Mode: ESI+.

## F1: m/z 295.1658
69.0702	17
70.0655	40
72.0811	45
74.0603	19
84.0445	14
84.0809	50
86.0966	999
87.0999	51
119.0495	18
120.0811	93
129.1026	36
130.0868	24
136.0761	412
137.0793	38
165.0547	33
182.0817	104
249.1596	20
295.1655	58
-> [M+H]+ of C15H22N2O4: H-Leu-Tyr-OH, CC(C)CC(N)C(=O)NC(Cc1ccc(O)cc1)C(=O)O, or an isomer much like it. Likely class: Carboxylic acids and derivatives. RT 128 s.
Peak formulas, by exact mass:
- 70.0655 C4H8N+
- 72.0811 C4H10N+
- 84.0809 C5H10N+
- 86.0966 C5H12N+
- 120.0811 C8H10N+
- 136.0761 C8H10NO+
- 182.0817 C9H12NO3+
- 295.1655 C15H23N2O4+ precursor
Structure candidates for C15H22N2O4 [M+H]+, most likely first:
- H-Leu-Tyr-OH, CC(C)CC(N)C(=O)NC(Cc1ccc(O)cc1)C(=O)O (31%)
- Ile-Tyr, CCC(C)C(N)C(=O)NC(Cc1ccc(O)cc1)C(=O)O (7%)
- none of these (62%)

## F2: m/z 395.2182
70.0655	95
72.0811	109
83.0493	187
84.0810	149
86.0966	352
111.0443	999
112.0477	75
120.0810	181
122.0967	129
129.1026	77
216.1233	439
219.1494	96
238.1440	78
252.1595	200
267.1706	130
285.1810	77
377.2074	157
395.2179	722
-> Likely formula C20H30N2O6 ([M+H]+, ion C20H31N2O6+). RT 129 s.
Peak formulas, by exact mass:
- 70.0655 C4H8N+
- 72.0811 C4H10N+
- 83.0493 C5H7O+
- 84.0810 C5H10N+
- 86.0966 C5H12N+
- 111.0443 C6H7O2+
- 120.0810 C8H10N+
- 122.0967 C8H12N+
- 129.1026 C6H13N2O+
- 216.1233 C10H18NO4+
- 219.1494 C13H19N2O+
- 238.1440 C13H20NO3+
- 252.1595 C14H22NO3+
- 267.1706 C14H23N2O3+
- 285.1810 C14H25N2O4+
- 377.2074 C20H29N2O5+ (loss of H2O)
- 395.2179 C20H31N2O6+ precursor

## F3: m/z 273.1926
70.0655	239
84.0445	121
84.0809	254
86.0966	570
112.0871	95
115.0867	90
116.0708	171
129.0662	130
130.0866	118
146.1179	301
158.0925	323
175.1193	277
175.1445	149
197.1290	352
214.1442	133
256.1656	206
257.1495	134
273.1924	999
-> Likely formula C12H24N4O3 ([M+H]+, ion C12H25N4O3+). RT 129 s.
Peak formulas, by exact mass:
- 70.0655 C4H8N+
- 84.0445 C4H6NO+
- 84.0809 C5H10N+
- 86.0966 C5H12N+
- 112.0871 C5H10N3+
- 115.0867 C5H11N2O+
- 116.0708 C5H10NO2+
- 129.0662 C5H9N2O2+
- 130.0866 C6H12NO2+
- 146.1179 C7H16NO2+
- 158.0925 C6H12N3O2+
- 175.1193 C6H15N4O2+ (loss of C6H10O)
- 175.1445 C8H19N2O2+ (loss of C4H6N2O)
- 197.1290 C10H17N2O2+ (loss of C2H8N2O)
- 214.1442 C11H20NO3+ (loss of CH5N3)
- 256.1656 C12H22N3O3+ (loss of NH3)
- 273.1924 C12H25N4O3+ precursor
Structure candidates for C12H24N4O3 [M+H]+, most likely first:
- Arg-C6:0, CCCCCC(=O)NC(CCCNC(=N)N)C(=O)O (in silico) (15%)
- none of these (85%)

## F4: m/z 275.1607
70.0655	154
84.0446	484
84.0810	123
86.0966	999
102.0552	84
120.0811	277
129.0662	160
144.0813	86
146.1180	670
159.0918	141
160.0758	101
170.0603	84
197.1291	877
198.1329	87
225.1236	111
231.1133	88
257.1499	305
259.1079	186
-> Likely formula C12H22N2O5 ([M+H]+, ion C12H23N2O5+). RT 131 s.
Peak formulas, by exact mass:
- 70.0655 C4H8N+
- 84.0446 C4H6NO+
- 84.0810 C5H10N+
- 86.0966 C5H12N+
- 102.0552 C4H8NO2+
- 120.0811 C8H10N+
- 129.0662 C5H9N2O2+
- 144.0813 C10H10N+
- 146.1180 C7H16NO2+
- 159.0918 C10H11N2+
- 160.0758 C10H10NO+
- 197.1291 C10H17N2O2+ (loss of C2H6O3)
- 225.1236 C11H17N2O3+ (loss of CH6O2)
- 257.1499 C12H21N2O4+ (loss of H2O)
Structure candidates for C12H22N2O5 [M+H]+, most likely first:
- COC(=O)C(CC(C)C)NC(=O)C(N)CCC(=O)O (in silico) (18%)
- none of these (82%)

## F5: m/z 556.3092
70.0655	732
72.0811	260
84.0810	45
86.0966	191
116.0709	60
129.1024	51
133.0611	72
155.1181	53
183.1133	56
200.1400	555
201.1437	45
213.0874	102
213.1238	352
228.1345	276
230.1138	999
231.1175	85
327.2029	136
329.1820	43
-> Likely formula C24H41N7O8 ([M+H]+, ion C24H42N7O8+). RT 132 s.
Peak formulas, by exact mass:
- 70.0655 C4H8N+
- 72.0811 C4H10N+
- 84.0810 C5H10N+
- 86.0966 C5H12N+
- 116.0709 C5H10NO2+
- 129.1024 C6H13N2O+
- 133.0611 C4H9N2O3+
- 155.1181 C8H15N2O+
- 183.1133 C9H15N2O2+
- 200.1400 C9H18N3O2+
- 213.0874 C9H13N2O4+
- 213.1238 C10H17N2O3+
- 228.1345 C10H18N3O3+
- 230.1138 C9H16N3O4+
- 329.1820 C14H25N4O5+

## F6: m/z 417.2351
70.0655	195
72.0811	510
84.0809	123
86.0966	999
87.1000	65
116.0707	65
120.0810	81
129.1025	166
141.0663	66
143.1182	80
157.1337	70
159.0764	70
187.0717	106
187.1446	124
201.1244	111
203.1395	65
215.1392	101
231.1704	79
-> Likely formula C18H32N4O7 ([M+H]+, ion C18H33N4O7+). Likely class: Polypeptides. RT 136 s.
Peak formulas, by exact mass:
- 70.0655 C4H8N+
- 72.0811 C4H10N+
- 84.0809 C5H10N+
- 86.0966 C5H12N+
- 116.0707 C5H10NO2+
- 120.0810 C8H10N+
- 129.1025 C6H13N2O+
- 141.0663 C6H9N2O2+
- 143.1182 C7H15N2O+
- 157.1337 C8H17N2O+
- 159.0764 C6H11N2O3+
- 187.0717 C7H11N2O4+
- 187.1446 C9H19N2O2+
- 201.1244 C9H17N2O3+
- 203.1395 C9H19N2O3+
- 215.1392 C10H19N2O3+
- 231.1704 C11H23N2O3+

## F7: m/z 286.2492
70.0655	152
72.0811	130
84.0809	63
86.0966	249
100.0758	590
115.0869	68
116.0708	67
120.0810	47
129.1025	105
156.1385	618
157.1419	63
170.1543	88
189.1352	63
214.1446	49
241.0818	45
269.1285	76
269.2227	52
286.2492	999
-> Likely formula C15H31N3O2 ([M+H]+, ion C15H32N3O2+). RT 140 s.
Peak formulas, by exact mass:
- 70.0655 C4H8N+
- 72.0811 C4H10N+
- 84.0809 C5H10N+
- 86.0966 C5H12N+
- 100.0758 C5H10NO+
- 115.0869 C5H11N2O+
- 116.0708 C5H10NO2+
- 120.0810 C8H10N+
- 129.1025 C6H13N2O+
- 156.1385 C9H18NO+
- 170.1543 C10H20NO+
- 269.2227 C15H29N2O2+ (loss of NH3)
- 286.2492 C15H32N3O2+ precursor

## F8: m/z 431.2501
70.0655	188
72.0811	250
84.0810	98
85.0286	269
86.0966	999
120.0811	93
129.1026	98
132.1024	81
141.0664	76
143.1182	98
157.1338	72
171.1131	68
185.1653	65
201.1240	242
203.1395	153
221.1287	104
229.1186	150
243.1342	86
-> Likely formula C19H34N4O7 ([M+H]+, ion C19H35N4O7+). RT 144 s.
Peak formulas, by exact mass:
- 70.0655 C4H8N+
- 72.0811 C4H10N+
- 84.0810 C5H10N+
- 85.0286 C4H5O2+
- 86.0966 C5H12N+
- 120.0811 C8H10N+
- 129.1026 C6H13N2O+
- 132.1024 C6H14NO2+
- 141.0664 C6H9N2O2+
- 143.1182 C7H15N2O+
- 157.1338 C8H17N2O+
- 171.1131 C8H15N2O2+
- 185.1653 C10H21N2O+
- 201.1240 C9H17N2O3+
- 203.1395 C9H19N2O3+
- 221.1287 C12H17N2O2+
- 229.1186 C10H17N2O4+
- 243.1342 C11H19N2O4+

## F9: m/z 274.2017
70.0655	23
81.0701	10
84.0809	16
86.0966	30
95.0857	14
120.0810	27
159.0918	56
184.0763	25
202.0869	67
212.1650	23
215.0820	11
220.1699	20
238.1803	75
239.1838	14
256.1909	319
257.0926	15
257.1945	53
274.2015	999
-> Likely formula C14H27NO4 ([M+H]+, ion C14H28NO4+). RT 146 s.
Peak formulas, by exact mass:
- 70.0655 C4H8N+
- 84.0809 C5H10N+
- 86.0966 C5H12N+
- 95.0857 C7H11+
- 120.0810 C8H10N+
- 212.1650 C12H22NO2+ (loss of C2H6O2)
- 220.1699 C14H22NO+ (loss of 3 H2O)
- 238.1803 C14H24NO2+ (loss of 2 H2O)
- 256.1909 C14H26NO3+ (loss of H2O)
- 274.2015 C14H28NO4+ precursor

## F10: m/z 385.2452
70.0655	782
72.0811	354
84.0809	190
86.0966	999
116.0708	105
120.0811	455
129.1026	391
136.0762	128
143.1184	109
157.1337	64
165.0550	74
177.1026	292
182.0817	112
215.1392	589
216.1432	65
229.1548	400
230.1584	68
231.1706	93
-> Likely formula C18H32N4O5 ([M+H]+, ion C18H33N4O5+). Likely class: Polypeptides. RT 147 s.
Peak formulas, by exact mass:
- 70.0655 C4H8N+
- 72.0811 C4H10N+
- 84.0809 C5H10N+
- 86.0966 C5H12N+
- 116.0708 C5H10NO2+
- 120.0811 C8H10N+
- 129.1026 C6H13N2O+
- 136.0762 C8H10NO+
- 143.1184 C7H15N2O+
- 157.1337 C8H17N2O+
- 165.0550 C9H9O3+
- 177.1026 C10H13N2O+
- 182.0817 C9H12NO3+
- 215.1392 C10H19N2O3+
- 229.1548 C11H21N2O3+
- 231.1706 C11H23N2O3+

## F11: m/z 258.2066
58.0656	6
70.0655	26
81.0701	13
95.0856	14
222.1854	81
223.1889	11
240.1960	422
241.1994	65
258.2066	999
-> Likely formula C14H27NO3 ([M+H]+, ion C14H28NO3+). RT 150 s.
Peak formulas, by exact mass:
- 70.0655 C4H8N+
- 222.1854 C14H24NO+ (loss of 2 H2O)
- 240.1960 C14H26NO2+ (loss of H2O)
- 258.2066 C14H28NO3+ precursor
Structure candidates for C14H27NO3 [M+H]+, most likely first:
- CC1NC(CCCCCCCC(=O)O)CCC1O (21%)
- none of these (79%)

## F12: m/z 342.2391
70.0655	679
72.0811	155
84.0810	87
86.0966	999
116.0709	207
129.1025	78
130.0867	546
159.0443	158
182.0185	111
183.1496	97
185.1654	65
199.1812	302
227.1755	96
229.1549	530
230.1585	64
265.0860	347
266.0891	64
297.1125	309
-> Likely formula C17H31N3O4 ([M+H]+, ion C17H32N3O4+). RT 152 s.
Peak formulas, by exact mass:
- 70.0655 C4H8N+
- 72.0811 C4H10N+
- 84.0810 C5H10N+
- 86.0966 C5H12N+
- 116.0709 C5H10NO2+
- 129.1025 C6H13N2O+
- 130.0867 C6H12NO2+
- 159.0443 C10H7O2+
- 183.1496 C10H19N2O+
- 185.1654 C10H21N2O+
- 199.1812 C11H23N2O+
- 227.1755 C12H23N2O2+
- 229.1549 C11H21N2O3+

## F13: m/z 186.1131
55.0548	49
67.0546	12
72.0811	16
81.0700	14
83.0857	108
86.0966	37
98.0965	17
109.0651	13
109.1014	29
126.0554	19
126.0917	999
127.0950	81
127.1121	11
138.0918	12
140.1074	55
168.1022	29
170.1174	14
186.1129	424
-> Composition C9H16NO3+; not identified further. RT 155 s.
Peak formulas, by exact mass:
- 55.0548 C4H7+
- 83.0857 C6H11+
- 126.0917 C7H12NO+ (loss of C2H4O2)
- 140.1074 C8H14NO+ (loss of CH2O2)
- 186.1129 C9H16NO3+ precursor

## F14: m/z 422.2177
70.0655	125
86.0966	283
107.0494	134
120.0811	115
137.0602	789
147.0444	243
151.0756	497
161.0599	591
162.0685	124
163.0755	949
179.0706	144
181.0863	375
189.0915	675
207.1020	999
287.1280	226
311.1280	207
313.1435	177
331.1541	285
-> Composition C22H32NO7+; not identified further. RT 156 s.
Peak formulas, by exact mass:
- 107.0494 C7H7O+
- 137.0602 C8H9O2+
- 147.0444 C9H7O2+
- 151.0756 C9H11O2+
- 161.0599 C10H9O2+
- 162.0685 C10H10O2+•
- 163.0755 C10H11O2+
- 179.0706 C10H11O3+
- 181.0863 C10H13O3+
- 189.0915 C12H13O2+
- 207.1020 C12H15O3+
- 287.1280 C17H19O4+
- 311.1280 C19H19O4+
- 313.1435 C19H21O4+
- 331.1541 C19H23O5+ (loss of C3H9NO2)

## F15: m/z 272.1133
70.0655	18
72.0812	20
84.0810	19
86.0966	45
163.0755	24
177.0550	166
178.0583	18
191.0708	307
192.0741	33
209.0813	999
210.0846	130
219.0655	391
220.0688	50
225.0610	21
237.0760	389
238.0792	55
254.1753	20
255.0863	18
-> Likely formula C12H14O6 ([M+NH4]+, ion C12H18NO6+). Likely class: Phenylpropanoic acids. RT 159 s.
Peak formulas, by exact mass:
- 177.0550 C10H9O3+ (loss of C2H9NO3)
- 191.0708 C11H11O3+ (loss of CH7NO3)
- 209.0813 C11H13O4+ (loss of CH5NO2)
- 219.0655 C12H11O4+ (loss of 2 H2O + NH3)
- 237.0760 C12H13O5+ (loss of H2O + NH3)

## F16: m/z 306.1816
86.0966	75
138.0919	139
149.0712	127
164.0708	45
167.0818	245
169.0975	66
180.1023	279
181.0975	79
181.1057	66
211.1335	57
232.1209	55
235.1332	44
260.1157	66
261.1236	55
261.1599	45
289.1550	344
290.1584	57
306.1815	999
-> Composition C16H24N3O3+; not identified further. RT 160 s.
Peak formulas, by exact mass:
- 86.0966 C5H12N+
- 138.0919 C8H12NO+
- 149.0712 C8H9N2O+
- 164.0708 C9H10NO2+
- 167.0818 C8H11N2O2+
- 169.0975 C8H13N2O2+
- 180.1023 C10H14NO2+
- 181.0975 C9H13N2O2+
- 211.1335 C12H19O3+ (loss of C4H5N3)
- 232.1209 C13H16N2O2+•
- 235.1332 C14H19O3+ (loss of C2H5N3)
- 260.1157 C14H16N2O3+•
- 261.1236 C14H17N2O3+ (loss of C2H7N)
- 261.1599 C15H21N2O2+ (loss of CH3NO)
- 289.1550 C16H21N2O3+ (loss of NH3)
- 306.1815 C16H24N3O3+ precursor

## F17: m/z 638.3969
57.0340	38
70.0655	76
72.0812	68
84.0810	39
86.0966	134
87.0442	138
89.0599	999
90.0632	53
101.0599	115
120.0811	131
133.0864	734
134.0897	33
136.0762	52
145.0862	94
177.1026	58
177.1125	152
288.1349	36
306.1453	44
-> Likely formula C27H56O15 ([M+NH4]+, ion C27H60NO15+). Likely class: Glycerolipids. RT 162 s.
Peak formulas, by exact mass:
- 87.0442 C4H7O2+
- 89.0599 C4H9O2+
- 101.0599 C5H9O2+
- 133.0864 C6H13O3+
- 145.0862 C7H13O3+
- 177.1125 C8H17O4+
Structure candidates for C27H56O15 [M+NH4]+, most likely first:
- OCCOCCOCCOCCOCCOCCOCCOCCOCCOCCOCCOCOCCOCCO (11%)
- OCCOCCOCCOCCOCCOCCOCC(O)COCCOCCOCCOCCOCCOCCO (in silico) (10%)
- none of these (79%)

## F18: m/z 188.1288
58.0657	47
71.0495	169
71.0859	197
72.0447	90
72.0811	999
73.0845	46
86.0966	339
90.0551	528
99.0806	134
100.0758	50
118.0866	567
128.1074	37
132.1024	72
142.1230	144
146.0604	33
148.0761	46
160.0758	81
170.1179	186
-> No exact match. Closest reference: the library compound, CCCC(NC(=O)CC)C(=O)O ([M+H]+ 174.1125), shifted by +14.0157 (+CH2). That gives C9H17NO3 ([M+H]+). Likely change: one more CH2 (methylated form or homolog). The formula is firmer than the structure. RT 162 s.
Peak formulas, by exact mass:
- 58.0657 C3H8N+
- 71.0495 C4H7O+
- 71.0859 C5H11+
- 72.0447 C3H6NO+
- 72.0811 C4H10N+
- 86.0966 C5H12N+
- 90.0551 C3H8NO2+ (loss of C6H10O)
- 99.0806 C6H11O+ (loss of C3H7NO2)
- 100.0758 C5H10NO+ (loss of C4H8O2)
- 118.0866 C5H12NO2+ (loss of C4H6O)
- 128.1074 C7H14NO+ (loss of C2H4O2)
- 132.1024 C6H14NO2+ (loss of C3H4O)
- 142.1230 C8H16NO+ (loss of CH2O2)
- 170.1179 C9H16NO2+ (loss of H2O)

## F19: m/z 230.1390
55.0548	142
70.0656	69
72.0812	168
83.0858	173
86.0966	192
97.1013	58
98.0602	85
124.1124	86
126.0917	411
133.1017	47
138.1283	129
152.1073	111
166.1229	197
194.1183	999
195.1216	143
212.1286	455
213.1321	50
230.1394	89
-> Likely formula C11H19NO4 ([M+H]+, ion C11H20NO4+). RT 162 s.
Peak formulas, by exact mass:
- 55.0548 C4H7+
- 70.0656 C4H8N+
- 72.0812 C4H10N+
- 83.0858 C6H11+
- 86.0966 C5H12N+
- 97.1013 C7H13+
- 98.0602 C5H8NO+
- 124.1124 C8H14N+
- 126.0917 C7H12NO+
- 133.1017 C10H13+ (loss of CH7NO4)
- 138.1283 C9H16N+ (loss of C2H4O4)
- 152.1073 C9H14NO+ (loss of C2H6O3)
- 166.1229 C10H16NO+ (loss of CH2O2 + H2O)
- 194.1183 C11H16NO2+ (loss of 2 H2O)
- 212.1286 C11H18NO3+ (loss of H2O)
- 230.1394 C11H20NO4+ precursor

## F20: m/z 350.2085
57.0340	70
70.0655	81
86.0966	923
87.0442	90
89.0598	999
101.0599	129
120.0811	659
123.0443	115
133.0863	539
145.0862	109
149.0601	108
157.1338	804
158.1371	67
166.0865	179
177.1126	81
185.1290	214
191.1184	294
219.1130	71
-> Likely formula C18H27N3O4 ([M+H]+, ion C18H28N3O4+). RT 163 s.
Peak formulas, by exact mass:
- 57.0340 C3H5O+
- 70.0655 C4H8N+
- 86.0966 C5H12N+
- 87.0442 C4H7O2+
- 101.0599 C5H9O2+
- 120.0811 C8H10N+
- 123.0443 C7H7O2+
- 145.0862 C7H13O3+
- 149.0601 C9H9O2+
- 157.1338 C8H17N2O+
- 166.0865 C9H12NO2+
- 185.1290 C9H17N2O2+
- 191.1184 C11H15N2O+
- 219.1130 C12H15N2O2+

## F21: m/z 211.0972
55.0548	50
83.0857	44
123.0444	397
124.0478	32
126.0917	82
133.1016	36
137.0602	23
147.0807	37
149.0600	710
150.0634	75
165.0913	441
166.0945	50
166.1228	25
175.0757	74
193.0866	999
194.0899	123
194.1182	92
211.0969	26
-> Likely formula C11H14O4 ([M+H]+, ion C11H15O4+). RT 163 s.
Peak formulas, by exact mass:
- 55.0548 C4H7+
- 83.0857 C6H11+
- 123.0444 C7H7O2+ (loss of C4H8O2)
- 149.0600 C9H9O2+ (loss of C2H6O2)
- 165.0913 C10H13O2+ (loss of CH2O2)
- 175.0757 C11H11O2+ (loss of 2 H2O)
- 193.0866 C11H13O3+ (loss of H2O)
- 211.0969 C11H15O4+ precursor
Structure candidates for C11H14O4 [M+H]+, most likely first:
- O=C(O)CCCCc1cc(O)cc(O)c1 (42%)
- 5-34DiHydroxyPhenylValeric acid, O=C(O)CCCCc1ccc(O)c(O)c1 (8%)
- none of these (50%)

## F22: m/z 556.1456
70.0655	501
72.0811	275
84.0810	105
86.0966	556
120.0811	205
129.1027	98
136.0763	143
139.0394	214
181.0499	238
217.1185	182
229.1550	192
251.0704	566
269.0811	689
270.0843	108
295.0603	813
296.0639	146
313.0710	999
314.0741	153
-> Composition C27H26NO12+; not identified further. RT 166 s.
Peak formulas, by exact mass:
- 139.0394 C7H7O3+
- 181.0499 C9H9O4+
- 251.0704 C16H11O3+
- 269.0811 C16H13O4+
- 295.0603 C17H11O5+
- 313.0710 C17H13O6+

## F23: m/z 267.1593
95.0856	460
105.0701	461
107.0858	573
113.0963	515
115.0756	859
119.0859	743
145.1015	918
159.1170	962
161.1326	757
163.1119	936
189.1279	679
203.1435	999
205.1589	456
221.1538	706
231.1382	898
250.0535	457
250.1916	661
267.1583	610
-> Level 4: C15H23O4+. RT 168 s.
Peak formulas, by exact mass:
- 95.0856 C7H11+
- 105.0701 C8H9+
- 107.0858 C8H11+
- 113.0963 C7H13O+
- 115.0756 C6H11O2+
- 119.0859 C9H11+
- 145.1015 C11H13+
- 159.1170 C12H15+
- 161.1326 C12H17+
- 163.1119 C11H15O+
- 189.1279 C13H17O+ (loss of C2H6O3)
- 203.1435 C14H19O+ (loss of CH2O2 + H2O)
- 205.1589 C14H21O+ (loss of CH2O3)
- 221.1538 C14H21O2+ (loss of CH2O2)
- 231.1382 C15H19O2+ (loss of 2 H2O)
- 267.1583 C15H23O4+ precursor

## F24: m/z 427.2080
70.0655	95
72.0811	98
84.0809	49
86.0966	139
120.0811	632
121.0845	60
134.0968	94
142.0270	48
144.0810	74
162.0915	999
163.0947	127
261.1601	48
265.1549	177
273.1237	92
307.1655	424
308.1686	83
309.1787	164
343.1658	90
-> Likely formula C20H30N2O8 ([M+H]+, ion C20H31N2O8+). Likely class: Carboxylic acids and derivatives. RT 169 s.
Peak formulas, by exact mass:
- 70.0655 C4H8N+
- 72.0811 C4H10N+
- 84.0809 C5H10N+
- 86.0966 C5H12N+
- 120.0811 C8H10N+
- 134.0968 C9H12N+
- 144.0810 C10H10N+
- 162.0915 C10H12NO+
- 261.1601 C15H21N2O2+
- 265.1549 C14H21N2O3+
- 307.1655 C16H23N2O4+
- 343.1658 C19H23N2O4+ (loss of CH8O4)

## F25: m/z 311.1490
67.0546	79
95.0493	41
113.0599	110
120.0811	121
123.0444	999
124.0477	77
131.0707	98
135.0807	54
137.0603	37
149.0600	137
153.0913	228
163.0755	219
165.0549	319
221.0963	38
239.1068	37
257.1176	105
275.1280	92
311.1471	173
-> Formula only (level 4): C16H22O6, [M+H]+. RT 171 s.
Peak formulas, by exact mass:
- 67.0546 C5H7+
- 95.0493 C6H7O+
- 113.0599 C6H9O2+
- 123.0444 C7H7O2+
- 131.0707 C6H11O3+
- 135.0807 C9H11O+
- 149.0600 C9H9O2+
- 153.0913 C9H13O2+
- 163.0755 C10H11O2+
- 165.0549 C9H9O3+
- 257.1176 C16H17O3+ (loss of 3 H2O)
- 275.1280 C16H19O4+ (loss of 2 H2O)
- 311.1471 C16H23O6+ precursor

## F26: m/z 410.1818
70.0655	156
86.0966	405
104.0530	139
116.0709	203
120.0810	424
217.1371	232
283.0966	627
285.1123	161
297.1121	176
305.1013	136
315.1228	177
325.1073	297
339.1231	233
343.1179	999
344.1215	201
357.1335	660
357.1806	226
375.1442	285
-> Composition C20H28NO8+; not identified further. RT 176 s.
Peak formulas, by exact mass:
- 283.0966 C17H15O4+
- 285.1123 C17H17O4+
- 297.1121 C18H17O4+
- 315.1228 C18H19O5+ (loss of C2H9NO3)
- 325.1073 C19H17O5+ (loss of CH11NO3)
- 339.1231 C20H19O5+ (loss of H9NO3)
- 343.1179 C19H19O6+ (loss of CH9NO2)
- 357.1335 C20H21O6+ (loss of 2 H2O + NH3)
- 375.1442 C20H23O7+ (loss of H2O + NH3)

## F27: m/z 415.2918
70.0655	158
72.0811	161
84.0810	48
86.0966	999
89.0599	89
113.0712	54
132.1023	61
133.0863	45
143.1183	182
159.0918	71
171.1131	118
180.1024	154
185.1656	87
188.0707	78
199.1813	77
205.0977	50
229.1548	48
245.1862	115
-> Likely formula C20H38N4O5 ([M+H]+, ion C20H39N4O5+). RT 178 s.
Peak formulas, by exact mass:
- 70.0655 C4H8N+
- 72.0811 C4H10N+
- 84.0810 C5H10N+
- 86.0966 C5H12N+
- 113.0712 C5H9N2O+
- 132.1023 C6H14NO2+
- 143.1183 C7H15N2O+
- 159.0918 C10H11N2+
- 171.1131 C8H15N2O2+
- 180.1024 C10H14NO2+
- 185.1656 C10H21N2O+
- 188.0707 C11H10NO2+
- 199.1813 C11H23N2O+
- 205.0977 C11H13N2O2+
- 229.1548 C11H21N2O3+
- 245.1862 C12H25N2O3+

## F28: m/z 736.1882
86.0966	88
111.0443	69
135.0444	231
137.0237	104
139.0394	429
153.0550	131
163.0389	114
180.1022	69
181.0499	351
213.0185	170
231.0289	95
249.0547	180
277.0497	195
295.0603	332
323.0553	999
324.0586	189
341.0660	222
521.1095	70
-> Composition C36H34NO16+; not identified further. Likely class: 2-arylbenzofuran flavonoids. RT 183 s.
Peak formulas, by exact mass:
- 111.0443 C6H7O2+
- 135.0444 C8H7O2+
- 137.0237 C7H5O3+
- 139.0394 C7H7O3+
- 153.0550 C8H9O3+
- 163.0389 C9H7O3+
- 180.1022 C10H14NO2+
- 181.0499 C9H9O4+
- 231.0289 C12H7O5+
- 249.0547 C16H9O3+
- 277.0497 C17H9O4+
- 295.0603 C17H11O5+
- 323.0553 C18H11O6+
- 341.0660 C18H13O7+
- 521.1095 C27H21O11+

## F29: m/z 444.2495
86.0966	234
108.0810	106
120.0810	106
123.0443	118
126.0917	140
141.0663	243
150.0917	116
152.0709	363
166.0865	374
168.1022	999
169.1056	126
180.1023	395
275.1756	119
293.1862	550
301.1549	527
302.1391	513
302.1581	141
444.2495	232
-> Ion formula probably C24H34N3O5+. RT 184 s.
Peak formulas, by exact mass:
- 86.0966 C5H12N+
- 108.0810 C7H10N+
- 120.0810 C8H10N+
- 123.0443 C7H7O2+
- 126.0917 C7H12NO+
- 141.0663 C6H9N2O2+
- 150.0917 C9H12NO+
- 152.0709 C8H10NO2+
- 166.0865 C9H12NO2+
- 168.1022 C9H14NO2+
- 180.1023 C10H14NO2+
- 275.1756 C16H23N2O2+
- 293.1862 C16H25N2O3+
- 301.1549 C17H21N2O3+
- 302.1391 C17H20NO4+
- 444.2495 C24H34N3O5+ precursor

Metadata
Source: Homo sapiens
Mass spectrometer: Q Exactive
Preparation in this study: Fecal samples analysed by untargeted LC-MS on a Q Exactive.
Clinical group: inflammatory bowel disease
Material: feces
Study: IBD Stool Samples Metabolomics
Keywords: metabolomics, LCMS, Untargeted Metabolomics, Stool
